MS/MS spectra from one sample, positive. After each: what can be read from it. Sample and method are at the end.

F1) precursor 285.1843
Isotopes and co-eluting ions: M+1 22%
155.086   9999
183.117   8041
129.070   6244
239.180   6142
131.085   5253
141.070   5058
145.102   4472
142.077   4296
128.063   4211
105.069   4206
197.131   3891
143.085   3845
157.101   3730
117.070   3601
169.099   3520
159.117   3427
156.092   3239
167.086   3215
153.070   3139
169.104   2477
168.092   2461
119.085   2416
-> Ion formula C19H25O2+; adduct and structure open. Eluted at 4.8 min. Collision energy 15.

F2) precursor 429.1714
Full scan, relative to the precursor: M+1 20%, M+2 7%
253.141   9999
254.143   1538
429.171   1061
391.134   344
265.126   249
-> Ion formula C18H30NaO10+; adduct and structure open. Eluted at 4.6 min. Collision energy 15.

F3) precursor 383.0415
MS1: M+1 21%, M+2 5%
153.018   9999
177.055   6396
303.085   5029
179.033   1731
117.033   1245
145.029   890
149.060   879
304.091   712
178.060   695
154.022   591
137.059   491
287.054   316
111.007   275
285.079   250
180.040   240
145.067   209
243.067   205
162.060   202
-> C16H15O9S+; most likely C16H14O9S as [M+H]+. No structure assigned. Eluted at 5.9 min. Collision energy 15.
Candidates for C16H14O9S [M+H]+, with the chance of each: 0.09 Hesperetin 7-sulfate, COc1ccc(C2CC(=O)c3c(O)cc(OS(=O)(=O)O)cc3O2)cc1O | 0.04 COc1cc(C2CC(=O)c3c(O)cc(OS(=O)(=O)O)cc3O2)ccc1O | 0.87 something else

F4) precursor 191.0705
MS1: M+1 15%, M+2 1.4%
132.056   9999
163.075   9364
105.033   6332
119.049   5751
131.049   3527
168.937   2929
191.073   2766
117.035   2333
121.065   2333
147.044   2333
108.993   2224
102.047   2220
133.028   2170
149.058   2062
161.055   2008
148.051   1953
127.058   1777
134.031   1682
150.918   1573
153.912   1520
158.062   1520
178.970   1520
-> Ion formula C11H11O3+; adduct and structure open. Eluted at 5.3 min. Collision energy 15.

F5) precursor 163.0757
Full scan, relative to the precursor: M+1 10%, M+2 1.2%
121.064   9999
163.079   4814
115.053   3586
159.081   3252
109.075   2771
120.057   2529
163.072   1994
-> Ion formula C10H11O2+; adduct and structure open. Eluted at 5.0 min. Collision energy 15.
Candidates for C10H10O2 [M+H]+, with the chance of each: 0.28 4-acetyl-4-ethenylcyclohexa-2,5-dien-1-one, C=CC1(C(C)=O)C=CC(=O)C=C1 | 0.12 4-ethenyl-3-methoxybenzaldehyde, C=Cc1ccc(C=O)cc1OC | 0.07 1,4-Diacetylbenzene, CC(=O)c1ccc(C(C)=O)cc1 | 0.04 3,4-dihydronaphthalene-2,6-diol, OC1=Cc2ccc(O)cc2CC1 | 0.49 something else

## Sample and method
Acquired on: Waters SYNAPT G2-S
